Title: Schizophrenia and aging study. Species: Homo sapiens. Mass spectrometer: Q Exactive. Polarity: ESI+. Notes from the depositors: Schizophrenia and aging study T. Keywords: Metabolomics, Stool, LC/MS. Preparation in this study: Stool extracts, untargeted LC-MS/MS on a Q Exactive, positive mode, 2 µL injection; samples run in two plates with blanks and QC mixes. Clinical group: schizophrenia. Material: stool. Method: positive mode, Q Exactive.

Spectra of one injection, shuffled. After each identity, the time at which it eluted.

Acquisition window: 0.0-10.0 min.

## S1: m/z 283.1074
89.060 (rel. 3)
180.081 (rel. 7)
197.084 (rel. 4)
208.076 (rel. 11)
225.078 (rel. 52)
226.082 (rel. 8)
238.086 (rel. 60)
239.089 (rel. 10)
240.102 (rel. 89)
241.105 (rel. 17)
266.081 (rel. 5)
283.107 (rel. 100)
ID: C16H15N2O3+; most likely C16H14N2O3 as [M+H]+. No structure assigned. (p = 0.88). Elutes at 3.32 min.
Annotated peaks: 180.081 C13H10N+ | 208.076 C14H10NO+ | 225.078 C14H11NO2+• | 238.086 C15H12NO2+ | 240.102 C15H14NO2+ | 266.081 C16H12NO3+ | 283.107 C16H15N2O3+ precursor
Structure candidates for C16H14N2O3 [M+H]+, most likely first: 3-hydroxy-2-methoxybenzo[b][1]benzazepine-11-carboxamide, COc1cc2c(cc1O)C=Cc1ccccc1N2C(N)=O (27%) | 3-hydroxy-4-methoxybenzo[b][1]benzazepine-11-carboxamide, COc1c(O)ccc2c1C=Cc1ccccc1N2C(N)=O (3%) | none of these (70%)

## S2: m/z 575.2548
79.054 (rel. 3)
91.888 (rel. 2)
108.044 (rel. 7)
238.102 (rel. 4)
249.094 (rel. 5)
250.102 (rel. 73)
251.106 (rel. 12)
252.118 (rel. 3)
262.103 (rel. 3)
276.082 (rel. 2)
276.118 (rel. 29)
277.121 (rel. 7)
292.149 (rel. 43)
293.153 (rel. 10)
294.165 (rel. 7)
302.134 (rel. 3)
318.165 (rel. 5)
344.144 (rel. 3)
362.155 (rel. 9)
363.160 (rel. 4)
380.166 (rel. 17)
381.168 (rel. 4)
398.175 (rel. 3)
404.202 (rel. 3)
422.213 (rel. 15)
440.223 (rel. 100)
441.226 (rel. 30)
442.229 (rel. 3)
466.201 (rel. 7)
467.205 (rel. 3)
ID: Formula C33H35FN2O6, ion [M+H]+. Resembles para-Hydroxyatorvastatin (c1ccccc1-c1c(C(=O)Nc2ccc(O)cc2)c(C(C)C)n(CCC(O)CC(O)CC(=O)O)c1-c1ccc(F)cc1) but not peak for peak; possibly an isomer. The spectrum does not separate it from ortho-Hydroxyatorvastatin (CC(C)c1c(C(=O)Nc2ccccc2O)c(-c2ccccc2)c(-c2ccc(F)cc2)n1CCC(O)CC(O)CC(=O)O). Elutes at 4.15 min.
Annotated peaks: 79.054 C6H7+ | 108.044 C6H6NO+ | 238.102 C16H13FN+ | 250.102 C17H13FN+ | 252.118 C17H15FN+ | 262.103 C18H13FN+ | 276.118 C19H15FN+ | 292.149 C20H19FN+ | 294.165 C20H21FN+ | 302.134 C21H17FN+ | 318.165 C22H21FN+ | 344.144 C23H19FNO+ | 398.175 C26H24NO3+ | 404.202 C26H27FNO2+ | 466.201 C30H28NO4+

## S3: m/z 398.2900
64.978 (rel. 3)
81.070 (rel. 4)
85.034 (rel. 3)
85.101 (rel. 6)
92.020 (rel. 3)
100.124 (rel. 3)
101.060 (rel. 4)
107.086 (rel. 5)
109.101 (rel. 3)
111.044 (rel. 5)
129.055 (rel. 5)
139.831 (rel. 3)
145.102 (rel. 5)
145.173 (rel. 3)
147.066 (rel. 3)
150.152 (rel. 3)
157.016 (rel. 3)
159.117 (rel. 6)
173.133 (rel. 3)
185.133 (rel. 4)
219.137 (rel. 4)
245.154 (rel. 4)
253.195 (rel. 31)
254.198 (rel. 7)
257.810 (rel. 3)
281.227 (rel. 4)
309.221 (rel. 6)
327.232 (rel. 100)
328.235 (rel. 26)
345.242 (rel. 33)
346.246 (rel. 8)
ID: C22H40NO5+; most likely C22H36O5 as [M+NH4]+. No structure assigned. Likely class: Steroids and steroid derivatives. (p = 0.94). Elutes at 3.95 min.
Annotated peaks: 85.101 C6H13+ | 101.060 C5H9O2+ | 107.086 C8H11+ | 111.044 C6H7O2+ | 129.055 C6H9O3+ | 145.102 C11H13+ | 159.117 C12H15+ | 253.195 C19H25+ | 281.227 C21H29+ | 309.221 C22H29O+ | 327.232 C22H31O2+ | 345.242 C22H33O3+
Structure candidates for C22H36O5 [M+NH4]+, most likely first: Bisnorcholic acid, CC(C(=O)O)C1CCC2C3C(O)CC4CC(O)CCC4(C)C3CC(O)C12C (18%) | Dinoravicholic acid, CC(C(=O)O)C1C(O)CC2C3C(O)CC4CC(O)CCC4(C)C3CCC21C (5%) | CC12CCC(O)CC1CC(O)C1C3CCC(CCCC(=O)O)C3C(O)CC12 (5%) | Dinorhyocholic acid, CC(C(=O)O)C1CCC2C3C(O)C(O)C4CC(O)CCC4(C)C3CCC12C (3%) | CC(C(=O)O)C1CCC2C3CCC4CC(O)(O)CCC4(C)C3CC(O)C12C (3%) | none of these (66%)

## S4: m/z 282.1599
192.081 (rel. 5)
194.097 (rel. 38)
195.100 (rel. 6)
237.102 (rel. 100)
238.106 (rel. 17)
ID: C17H20N3O+; most likely C17H19N3O as [M+H]+. No structure assigned. Likely class: Benzazepines. (p = 0.99). Elutes at 3.65 min.
Annotated peaks: 192.081 C14H10N+ | 194.097 C14H12N+ | 237.102 C15H13N2O+
Structure candidates for C17H19N3O [M+H]+, most likely first: CN(C)C1Cc2ccccc2N(C(N)=O)c2ccccc21 (in silico) (14%) | none of these (86%)

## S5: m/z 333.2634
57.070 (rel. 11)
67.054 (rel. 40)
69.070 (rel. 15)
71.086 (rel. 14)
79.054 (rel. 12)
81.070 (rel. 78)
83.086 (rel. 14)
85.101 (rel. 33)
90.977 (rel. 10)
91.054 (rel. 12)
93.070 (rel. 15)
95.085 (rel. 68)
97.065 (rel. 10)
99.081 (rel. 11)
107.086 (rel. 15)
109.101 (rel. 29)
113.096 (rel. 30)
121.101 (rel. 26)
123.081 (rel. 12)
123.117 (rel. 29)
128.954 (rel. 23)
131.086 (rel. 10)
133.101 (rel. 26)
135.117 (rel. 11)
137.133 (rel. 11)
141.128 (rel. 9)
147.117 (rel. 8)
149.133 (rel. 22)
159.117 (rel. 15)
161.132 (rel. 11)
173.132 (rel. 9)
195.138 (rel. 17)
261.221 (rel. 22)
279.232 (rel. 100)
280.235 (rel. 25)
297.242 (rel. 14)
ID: C18H37O5+; most likely C18H36O5 as [M+H]+. No structure assigned. Likely class: Fatty Acyls. (p = 0.97). Elutes at 3.97 min.
Annotated peaks: 57.070 C4H9+ | 67.054 C5H7+ | 69.070 C5H9+ | 71.086 C5H11+ | 79.054 C6H7+ | 81.070 C6H9+ | 83.086 C6H11+ | 85.101 C6H13+ | 91.054 C7H7+ | 93.070 C7H9+ | 95.085 C7H11+ | 97.065 C6H9O+ | 99.081 C6H11O+ | 107.086 C8H11+ | 109.101 C8H13+ | 113.096 C7H13O+ | 121.101 C9H13+ | 123.081 C8H11O+ | 123.117 C9H15+ | 131.086 C10H11+ | 133.101 C10H13+ | 135.117 C10H15+ | 137.133 C10H17+ | 141.128 C9H17O+ | 147.117 C11H15+ | 149.133 C11H17+ | 159.117 C12H15+ | 161.132 C12H17+ | 173.132 C13H17+ | 261.221 C18H29O+ | 279.232 C18H31O2+ | 297.242 C18H33O3+
Structure candidates for C18H36O5 [M+H]+, most likely first: CCCCCC(O)C(O)CC(O)CCCCCCCCC(=O)O (in silico) (5%) | 9,10,13-trihydroxystearic acid, CCCCCC(O)CCC(O)C(O)CCCCCCCC(=O)O (4%) | 9,12,13-trihydroxyoctadecanoic acid, CCCCCC(O)C(O)CCC(O)CCCCCCCC(=O)O (in silico) (3%) | none of these (88%)

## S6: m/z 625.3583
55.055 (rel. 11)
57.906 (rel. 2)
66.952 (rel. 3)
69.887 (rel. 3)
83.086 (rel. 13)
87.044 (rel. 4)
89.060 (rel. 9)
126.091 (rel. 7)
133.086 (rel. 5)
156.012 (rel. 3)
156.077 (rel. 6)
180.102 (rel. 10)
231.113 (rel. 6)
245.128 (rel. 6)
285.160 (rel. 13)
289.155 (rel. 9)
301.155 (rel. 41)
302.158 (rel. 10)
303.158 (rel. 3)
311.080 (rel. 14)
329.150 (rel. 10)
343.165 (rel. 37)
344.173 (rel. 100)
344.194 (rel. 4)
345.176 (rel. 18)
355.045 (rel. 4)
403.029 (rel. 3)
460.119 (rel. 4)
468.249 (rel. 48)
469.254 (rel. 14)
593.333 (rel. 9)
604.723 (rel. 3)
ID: C34H49N4O7+; most likely C34H48N4O7 as [M+H]+. No structure assigned. (p = 0.95). Elutes at 3.37 min.
Annotated peaks: 55.055 C4H7+ | 83.086 C6H11+ | 87.044 C4H7O2+ | 126.091 C7H12NO+ | 156.077 C6H10N3O2+ | 180.102 C10H14NO2+ | 231.113 C13H15N2O2+ | 245.128 C14H17N2O2+ | 285.160 C17H21N2O2+ | 289.155 C16H21N2O3+ | 301.155 C17H21N2O3+ | 329.150 C18H21N2O4+ | 343.165 C19H23N2O4+ | 344.173 C19H24N2O4+• | 468.249 C26H34N3O5+ | 593.333 C33H45N4O6+

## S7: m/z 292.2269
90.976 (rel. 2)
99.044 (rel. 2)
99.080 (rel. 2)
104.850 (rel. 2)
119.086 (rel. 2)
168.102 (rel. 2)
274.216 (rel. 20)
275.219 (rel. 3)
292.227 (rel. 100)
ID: C18H30NO2+; most likely C18H29NO2 as [M+H]+. No structure assigned. (p = 0.78). Elutes at 3.49 min.
Annotated peaks: 99.044 C5H7O2+ | 99.080 C6H11O+ | 119.086 C9H11+ | 168.102 C9H14NO2+ | 274.216 C18H28NO+ | 292.227 C18H30NO2+ precursor
Structure candidates, most likely first: CC12CCC3C(CCC4NC(=O)CCC43C)C1CCC2O as [M+H]+ (13%) | CN1C(=O)CCC2C3CCC4(C)C(O)CCC4C3CCC21 as [M+H]+ (5%) | CC12CCC3C(CCC45CC34CCC5=O)C1CCC2O as [M+NH4]+ (4%) | none of these (78%)

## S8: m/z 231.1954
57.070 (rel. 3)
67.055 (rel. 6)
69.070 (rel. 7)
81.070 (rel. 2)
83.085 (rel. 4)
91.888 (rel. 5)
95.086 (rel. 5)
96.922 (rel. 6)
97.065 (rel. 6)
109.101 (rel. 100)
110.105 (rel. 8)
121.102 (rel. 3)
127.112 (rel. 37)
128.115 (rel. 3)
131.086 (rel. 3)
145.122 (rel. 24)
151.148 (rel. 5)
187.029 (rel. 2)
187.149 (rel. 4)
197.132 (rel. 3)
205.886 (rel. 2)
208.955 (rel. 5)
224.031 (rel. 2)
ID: C13H27O3+; most likely C13H26O3 as [M+H]+. No structure assigned. Likely class: Fatty Acyls. (p = 0.97). Elutes at 4.06 min.
Annotated peaks: 67.055 C5H7+ | 69.070 C5H9+ | 95.086 C7H11+ | 97.065 C6H9O+ | 109.101 C8H13+ | 127.112 C8H15O+ | 145.122 C8H17O2+ | 151.148 C11H19+

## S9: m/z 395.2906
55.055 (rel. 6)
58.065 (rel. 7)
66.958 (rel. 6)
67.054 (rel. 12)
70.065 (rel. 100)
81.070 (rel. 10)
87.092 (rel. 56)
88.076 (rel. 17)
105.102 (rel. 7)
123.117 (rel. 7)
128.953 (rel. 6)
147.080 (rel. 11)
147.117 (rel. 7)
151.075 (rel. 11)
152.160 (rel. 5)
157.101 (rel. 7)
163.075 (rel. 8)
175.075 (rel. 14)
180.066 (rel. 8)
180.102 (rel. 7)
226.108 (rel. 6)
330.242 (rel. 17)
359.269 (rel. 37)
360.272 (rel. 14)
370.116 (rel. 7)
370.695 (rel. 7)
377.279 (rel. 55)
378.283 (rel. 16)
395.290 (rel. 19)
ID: C22H39N2O4+; most likely C22H38N2O4 as [M+H]+. No structure assigned. (p = 0.81). Elutes at 3.85 min.
Annotated peaks: 55.055 C4H7+ | 58.065 C3H8N+ | 67.054 C5H7+ | 70.065 C4H8N+ | 81.070 C6H9+ | 87.092 C4H11N2+ | 88.076 C4H10NO+ | 105.102 C4H13N2O+ | 123.117 C9H15+ | 147.080 C10H11O+ | 147.117 C11H15+ | 151.075 C9H11O2+ | 157.101 C12H13+ | 163.075 C10H11O2+ | 175.075 C11H11O2+ | 180.066 C9H10NO3+ | 180.102 C10H14NO2+ | 226.108 C11H16NO4+ | 330.242 C21H32NO2+ | 359.269 C22H35N2O2+ | 377.279 C22H37N2O3+ | 395.290 C22H39N2O4+ precursor

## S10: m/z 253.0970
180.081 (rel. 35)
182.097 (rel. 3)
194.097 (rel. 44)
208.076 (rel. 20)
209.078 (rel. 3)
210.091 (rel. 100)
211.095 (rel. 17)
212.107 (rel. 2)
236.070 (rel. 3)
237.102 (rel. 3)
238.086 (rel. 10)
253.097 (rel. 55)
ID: Formula C15H12N2O2, ion [M+H]+. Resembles Carbamazepine-10,11-epoxide (NC(=O)N1c2ccccc2C2OC2c2ccccc21) but not peak for peak; possibly an isomer. The spectrum does not separate it from 3-Hydroxycarbamazepine (NC(=O)N1c2ccccc2C=Cc2ccc(O)cc21). Elutes at 3.31 min.
Annotated peaks: 180.081 C13H10N+ | 182.097 C13H12N+ | 208.076 C14H10NO+ | 210.091 C14H12NO+ | 236.070 C15H10NO2+ | 253.097 C15H13N2O2+ precursor

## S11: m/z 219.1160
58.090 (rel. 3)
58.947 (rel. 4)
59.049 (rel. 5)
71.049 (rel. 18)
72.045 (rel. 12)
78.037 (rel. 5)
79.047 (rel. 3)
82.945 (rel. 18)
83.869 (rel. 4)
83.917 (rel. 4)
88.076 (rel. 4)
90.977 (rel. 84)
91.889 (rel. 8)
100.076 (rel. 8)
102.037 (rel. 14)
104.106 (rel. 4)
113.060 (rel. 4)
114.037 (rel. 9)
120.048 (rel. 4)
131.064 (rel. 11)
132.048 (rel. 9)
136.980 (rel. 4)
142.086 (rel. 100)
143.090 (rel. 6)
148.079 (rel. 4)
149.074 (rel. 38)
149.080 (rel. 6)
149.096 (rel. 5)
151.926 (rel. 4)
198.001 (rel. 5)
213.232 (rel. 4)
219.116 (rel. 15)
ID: C9H19N2O2S+; most likely C9H18N2O2S as [M+H]+. No structure assigned. (p = 0.90). Elutes at 3.14 min.
Annotated peaks: 59.049 C3H7O+ | 71.049 C4H7O+ | 72.045 C3H6NO+ | 78.037 C2H8NS+ | 100.076 C5H10NO+ | 102.037 C4H8NS+ | 114.037 C5H8NS+ | 120.048 C4H10NOS+ | 131.064 C5H11N2S+ | 132.048 C5H10NOS+ | 142.086 C7H12NO2+ | 149.074 C5H13N2OS+ | 219.116 C9H19N2O2S+ precursor
Structure candidates for C9H18N2O2S [M+H]+, most likely first: CC(C)C(=O)NCCC(=O)NCCS (in silico) (16%) | N-[3-oxo-3-(2-sulfanylethylamino)propyl]butanamide, CCCC(=O)NCCC(=O)NCCS (8%) | none of these (76%)

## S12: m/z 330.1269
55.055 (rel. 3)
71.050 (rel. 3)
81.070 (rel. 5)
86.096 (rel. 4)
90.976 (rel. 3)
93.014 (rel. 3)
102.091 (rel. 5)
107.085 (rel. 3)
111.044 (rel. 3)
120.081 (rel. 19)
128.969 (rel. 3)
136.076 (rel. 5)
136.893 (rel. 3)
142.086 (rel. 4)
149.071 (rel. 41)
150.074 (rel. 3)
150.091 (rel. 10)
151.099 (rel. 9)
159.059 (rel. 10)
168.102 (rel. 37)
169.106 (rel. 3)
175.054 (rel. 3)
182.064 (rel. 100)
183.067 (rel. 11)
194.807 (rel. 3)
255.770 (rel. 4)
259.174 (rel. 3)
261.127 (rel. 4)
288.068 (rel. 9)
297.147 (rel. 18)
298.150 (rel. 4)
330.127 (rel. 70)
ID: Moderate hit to Ufiprazole, COc1ccc2nc(SCc3ncc(C)c(OC)c3C)[nH]c2c1; C17H19N3O2S as [M+H]+. The formula is firmer than the structure. Class: Benzimidazoles. Elutes at 3.10 min.
Annotated peaks: 120.081 C8H10N+ | 136.076 C8H10NO+ | 149.071 C8H9N2O+ | 150.091 C9H12NO+ | 168.102 C9H14NO2+ | 182.064 C9H12NOS+ | 297.147 C17H19N3O2+• | 330.127 C17H20N3O2S+ precursor

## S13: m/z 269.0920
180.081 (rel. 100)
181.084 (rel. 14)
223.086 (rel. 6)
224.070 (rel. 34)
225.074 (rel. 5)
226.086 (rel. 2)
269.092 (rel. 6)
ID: C15H13N2O3+; most likely C15H12N2O3 as [M+H]+. No structure assigned. Likely class: Benzazepines. (p = 0.97). Elutes at 3.44 min.
Annotated peaks: 180.081 C13H10N+ | 223.086 C14H11N2O+ | 224.070 C14H10NO2+ | 269.092 C15H13N2O3+ precursor
Structure candidates for C15H12N2O3 [M+H]+, most likely first: NC(=O)N1c2ccccc2C(C(=O)O)c2ccccc21 (in silico) (8%) | 2,3-Dihydroxycarbamazepine, NC(=O)N1c2ccccc2C=Cc2cc(O)c(O)cc21 (6%) | 3,4-dihydroxybenzo[b][1]benzazepine-11-carboxamide, NC(=O)N1c2ccccc2C=Cc2c1ccc(O)c2O (3%) | none of these (83%)

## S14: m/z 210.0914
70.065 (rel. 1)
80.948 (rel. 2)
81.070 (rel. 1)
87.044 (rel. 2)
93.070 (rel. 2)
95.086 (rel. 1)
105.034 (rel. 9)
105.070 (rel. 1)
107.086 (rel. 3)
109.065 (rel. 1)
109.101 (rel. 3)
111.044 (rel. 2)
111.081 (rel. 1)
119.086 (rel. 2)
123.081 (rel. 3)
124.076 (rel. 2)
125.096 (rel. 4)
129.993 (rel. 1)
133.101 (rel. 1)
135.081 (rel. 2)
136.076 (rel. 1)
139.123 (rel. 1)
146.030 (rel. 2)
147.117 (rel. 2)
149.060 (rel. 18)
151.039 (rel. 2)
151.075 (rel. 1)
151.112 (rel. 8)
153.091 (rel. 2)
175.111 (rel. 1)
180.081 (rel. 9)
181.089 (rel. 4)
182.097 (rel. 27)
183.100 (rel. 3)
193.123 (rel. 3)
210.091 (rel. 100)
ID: Ion formula C14H12NO+; adduct and structure open. Another ion of the same compound would help confirm this. (p = 0.90). Elutes at 3.25 min.
Annotated peaks: 105.034 C7H5O+ | 105.070 C8H9+ | 180.081 C13H10N+ | 181.089 C13H11N+• | 182.097 C13H12N+ | 210.091 C14H12NO+ precursor

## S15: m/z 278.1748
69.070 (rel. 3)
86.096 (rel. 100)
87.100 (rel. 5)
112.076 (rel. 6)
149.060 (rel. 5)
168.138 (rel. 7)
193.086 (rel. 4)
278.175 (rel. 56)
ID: Ion formula C16H24NO3+; adduct and structure open. Likely class: Piperidines. (p = 1.00). Elutes at 3.66 min.
Annotated peaks: 86.096 C5H12N+ | 112.076 C6H10NO+ | 149.060 C9H9O2+ | 168.138 C10H18NO+ | 278.175 C16H24NO3+ precursor
